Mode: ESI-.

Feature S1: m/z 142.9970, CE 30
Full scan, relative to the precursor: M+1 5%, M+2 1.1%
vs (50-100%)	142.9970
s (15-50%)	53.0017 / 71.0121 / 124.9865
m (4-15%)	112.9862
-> Ion formula C5H3O5-; adduct and structure open. Confidence 0.91. RT = 5.7 min.
Peaks: 53.0017 C3HO-; 71.0121 C3H3O2-; 112.9862 C4HO4-; 142.9970 precursor

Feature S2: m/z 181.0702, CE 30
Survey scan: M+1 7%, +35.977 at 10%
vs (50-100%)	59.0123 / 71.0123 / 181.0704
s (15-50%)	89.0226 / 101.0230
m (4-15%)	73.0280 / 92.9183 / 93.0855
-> Tentative: Mannitol (C6H14O6, [M-H]-), OCC(O)C(O)C(O)C(O)CO, or a close isomer. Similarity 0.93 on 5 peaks. RT = 5.7 min.
Peaks: 59.0123 C2H3O2-; 71.0123 C3H3O2-; 73.0280 C3H5O2-; 89.0226 C3H5O3-; 101.0230 C4H5O3-; 181.0704 precursor

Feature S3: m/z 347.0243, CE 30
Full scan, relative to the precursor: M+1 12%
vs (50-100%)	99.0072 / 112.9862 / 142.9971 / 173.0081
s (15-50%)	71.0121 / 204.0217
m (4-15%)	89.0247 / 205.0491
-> Ion formula C12H11O12-; adduct and structure open. Confidence 0.99. RT = 5.8 min.
Peaks: 71.0121 C3H3O2-; 89.0247 C3H5O3-; 99.0072 C4H3O3-; 112.9862 C4HO4-; 142.9971 C5H3O5-; 173.0081 C6H5O6-

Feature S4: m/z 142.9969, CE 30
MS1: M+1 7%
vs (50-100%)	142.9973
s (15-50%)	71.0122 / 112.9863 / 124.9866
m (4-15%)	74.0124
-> Ion formula C5H3O5-; adduct and structure open. Confidence 1.00. RT = 5.6 min.
Peaks: 71.0122 C3H3O2-; 112.9863 C4HO4-; 142.9973 precursor

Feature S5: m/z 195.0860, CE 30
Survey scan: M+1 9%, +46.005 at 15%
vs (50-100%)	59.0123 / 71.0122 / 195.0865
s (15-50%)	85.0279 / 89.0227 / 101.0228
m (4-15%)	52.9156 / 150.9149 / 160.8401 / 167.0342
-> Likely formula C7H16O6 ([M-H]-, ion C7H15O6-). Confidence 0.98. RT = 5.7 min.
Candidates for C7H16O6 [M-H]-, with the chance of each: 0.07 5-methoxyhexane-1,2,3,4,6-pentol, COC(CO)C(O)C(O)C(O)CO; 0.04 heptane-1,2,3,4,5,6-hexaol, CC(O)C(O)C(O)C(O)C(O)CO; 0.03 2-methylhexane-1,2,3,4,5,6-hexol, CC(O)(CO)C(O)C(O)C(O)CO; 0.86 something else
Peaks: 59.0123 C2H3O2-; 71.0122 C3H3O2-; 85.0279 C4H5O2-; 89.0227 C3H5O3-; 101.0228 C4H5O3-; 195.0865 precursor

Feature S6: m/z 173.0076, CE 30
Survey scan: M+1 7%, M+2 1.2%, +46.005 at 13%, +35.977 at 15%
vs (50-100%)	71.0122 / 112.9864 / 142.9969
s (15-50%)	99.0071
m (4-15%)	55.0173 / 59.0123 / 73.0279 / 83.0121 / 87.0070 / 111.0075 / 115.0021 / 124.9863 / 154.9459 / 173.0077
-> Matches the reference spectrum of Dehydroascorbic acid. Formula C6H6O6, ion [M-H]-, structure O=C1OC(C(O)CO)C(=O)C1=O. RT = 5.8 min.
Peaks: 55.0173 C3H3O-; 59.0123 C2H3O2- acetate or sugar cross-ring ion; 71.0122 C3H3O2-; 73.0279 C3H5O2-; 83.0121 C4H3O2-; 87.0070 C3H3O3-; 99.0071 C4H3O3-; 111.0075 C5H3O3-; 112.9864 C4HO4- from *C1OC(=O)C(=O)C1=O; 115.0021 C4H3O4-; 142.9969 C5H3O5-; 173.0077 precursor

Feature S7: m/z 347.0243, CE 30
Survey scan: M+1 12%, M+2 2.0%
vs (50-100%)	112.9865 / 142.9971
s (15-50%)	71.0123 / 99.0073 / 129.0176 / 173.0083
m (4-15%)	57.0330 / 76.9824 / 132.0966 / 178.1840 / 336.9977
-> Ion formula C12H11O12-; adduct and structure open. Confidence 0.99. RT = 5.7 min.
Peaks: 57.0330 C3H5O-; 71.0123 C3H3O2-; 99.0073 C4H3O3-; 112.9865 C4HO4-; 129.0176 C5H5O4-; 142.9971 C5H3O5-; 173.0083 C6H5O6-

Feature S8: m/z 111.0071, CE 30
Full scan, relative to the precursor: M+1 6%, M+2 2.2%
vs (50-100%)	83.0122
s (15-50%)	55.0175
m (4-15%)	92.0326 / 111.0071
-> Likely formula C5H4O3 ([M-H]-, ion C5H3O3-). Confidence 0.91. RT = 5.7 min.
Candidates for C5H4O3 [M-H]-, with the chance of each: 0.17 3-hydroxy-2H-pyran-2-one, O=c1occcc1O; 0.04 3-Hydroxy-4H-pyran-4-one, O=c1ccocc1O; 0.79 something else
Peaks: 55.0175 C3H3O-; 83.0122 C4H3O2-; 111.0071 precursor

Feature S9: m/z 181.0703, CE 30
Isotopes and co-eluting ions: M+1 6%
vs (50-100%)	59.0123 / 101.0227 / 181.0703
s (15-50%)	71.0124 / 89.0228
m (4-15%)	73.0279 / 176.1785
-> Level 3: C6H14O6 | [M-H]- | Mannitol or isomer | OCC(O)C(O)C(O)C(O)CO. Belongs to Organic oxygen compounds > Organooxygen compounds. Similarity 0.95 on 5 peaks. RT = 5.7 min.
Peaks: 59.0123 C2H3O2-; 71.0124 C3H3O2-; 73.0279 C3H5O2-; 89.0228 C3H5O3-; 101.0227 C4H5O3-; 181.0703 precursor

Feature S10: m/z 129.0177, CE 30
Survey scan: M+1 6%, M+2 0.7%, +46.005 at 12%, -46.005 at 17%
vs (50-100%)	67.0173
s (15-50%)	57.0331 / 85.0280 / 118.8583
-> Ion formula C5H5O4-; adduct and structure open. Confidence 1.00. RT = 5.8 min.
Peaks: 57.0331 C3H5O-; 67.0173 C4H3O-; 85.0280 C4H5O2-

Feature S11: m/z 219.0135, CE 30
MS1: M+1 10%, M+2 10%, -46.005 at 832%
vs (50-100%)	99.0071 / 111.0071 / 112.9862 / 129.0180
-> Ion formula C7H7O8-; adduct and structure open. Confidence 0.94. RT = 5.7 min.
Peaks: 99.0071 C4H3O3-; 111.0071 C5H3O3-; 112.9862 C4HO4-; 129.0180 C5H5O4-

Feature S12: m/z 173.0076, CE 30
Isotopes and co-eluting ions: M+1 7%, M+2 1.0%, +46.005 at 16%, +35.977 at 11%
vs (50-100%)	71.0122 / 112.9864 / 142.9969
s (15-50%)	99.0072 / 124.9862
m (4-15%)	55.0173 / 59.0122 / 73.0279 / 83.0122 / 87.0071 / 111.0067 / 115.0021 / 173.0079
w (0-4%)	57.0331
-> [M-H]-, C6H6O6, O=C1OC(C(O)CO)C(=O)C1=O, Dehydroascorbic acid [level 2]. RT = 5.7 min.
Peaks: 55.0173 C3H3O-; 57.0331 C3H5O-; 59.0122 C2H3O2- acetate or sugar cross-ring ion; 71.0122 C3H3O2-; 73.0279 C3H5O2-; 83.0122 C4H3O2-; 87.0071 C3H3O3-; 99.0072 C4H3O3-; 111.0067 C5H3O3-; 112.9864 C4HO4- from *C1OC(=O)C(=O)C1=O; 115.0021 C4H3O4-; 142.9969 C5H3O5-; 173.0079 precursor

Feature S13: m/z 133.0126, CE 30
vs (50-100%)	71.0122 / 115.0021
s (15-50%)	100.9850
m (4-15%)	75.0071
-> Ion formula C4H5O5-; adduct and structure open. Confidence 0.92. RT = 5.8 min.
Peaks: 71.0122 C3H3O2-; 75.0071 C2H3O3-; 115.0021 C4H3O4-

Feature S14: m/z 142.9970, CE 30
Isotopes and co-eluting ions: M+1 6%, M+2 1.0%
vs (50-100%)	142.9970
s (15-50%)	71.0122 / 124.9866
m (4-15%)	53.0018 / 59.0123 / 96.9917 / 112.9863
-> Ion formula C5H3O5-; adduct and structure open. Confidence 0.91. RT = 5.7 min.
Peaks: 53.0018 C3HO-; 59.0123 C2H3O2-; 71.0122 C3H3O2-; 96.9917 C4HO3-; 112.9863 C4HO4-; 142.9970 precursor

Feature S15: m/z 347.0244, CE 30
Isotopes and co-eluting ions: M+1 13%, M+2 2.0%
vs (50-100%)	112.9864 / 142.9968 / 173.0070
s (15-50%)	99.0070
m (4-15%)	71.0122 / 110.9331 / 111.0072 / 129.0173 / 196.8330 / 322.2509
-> Ion formula C12H11O12-; adduct and structure open. Confidence 0.99. RT = 5.7 min.
Peaks: 71.0122 C3H3O2-; 99.0070 C4H3O3-; 111.0072 C5H3O3-; 112.9864 C4HO4-; 129.0173 C5H5O4-; 142.9968 C5H3O5-; 173.0070 C6H5O6-

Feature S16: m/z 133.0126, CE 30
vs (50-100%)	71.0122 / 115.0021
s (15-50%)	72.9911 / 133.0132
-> Ion formula C4H5O5-; adduct and structure open. Likely class: Hydroxy acids and derivatives. Confidence 1.00. RT = 5.7 min.
Peaks: 71.0122 C3H3O2-; 72.9911 C2HO3-; 115.0021 C4H3O4-; 133.0132 precursor

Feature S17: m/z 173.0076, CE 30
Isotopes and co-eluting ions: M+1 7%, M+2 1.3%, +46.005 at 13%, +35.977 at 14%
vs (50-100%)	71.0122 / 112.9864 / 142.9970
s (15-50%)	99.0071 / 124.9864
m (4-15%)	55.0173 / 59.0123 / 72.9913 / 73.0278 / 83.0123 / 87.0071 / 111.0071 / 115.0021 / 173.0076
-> Neutral formula C6H6O6 ([M-H]-); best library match Dehydroascorbic acid, SMILES O=C1OC(C(O)CO)C(=O)C1=O. RT = 5.7 min.
Peaks: 55.0173 C3H3O-; 59.0123 C2H3O2- acetate or sugar cross-ring ion; 71.0122 C3H3O2-; 72.9913 C2HO3-; 73.0278 C3H5O2-; 83.0123 C4H3O2-; 87.0071 C3H3O3-; 99.0071 C4H3O3-; 111.0071 C5H3O3-; 112.9864 C4HO4- from *C1OC(=O)C(=O)C1=O; 115.0021 C4H3O4-; 142.9970 C5H3O5-; 173.0076 precursor

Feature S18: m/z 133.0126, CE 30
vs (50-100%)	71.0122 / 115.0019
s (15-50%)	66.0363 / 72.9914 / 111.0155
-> Ion formula C4H5O5-; adduct and structure open. Confidence 0.92. RT = 5.7 min.
Peaks: 71.0122 C3H3O2-; 72.9914 C2HO3-; 115.0019 C4H3O4-

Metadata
Organism: Homo sapiens
Mass spectrometer: Thermo Q Exactive Plus Orbitrap
Material: jejunum lumen supernatant
Method: HILIC, negative mode
Time: time point 6
Sample metadata: factor: Time point 6
Dataset: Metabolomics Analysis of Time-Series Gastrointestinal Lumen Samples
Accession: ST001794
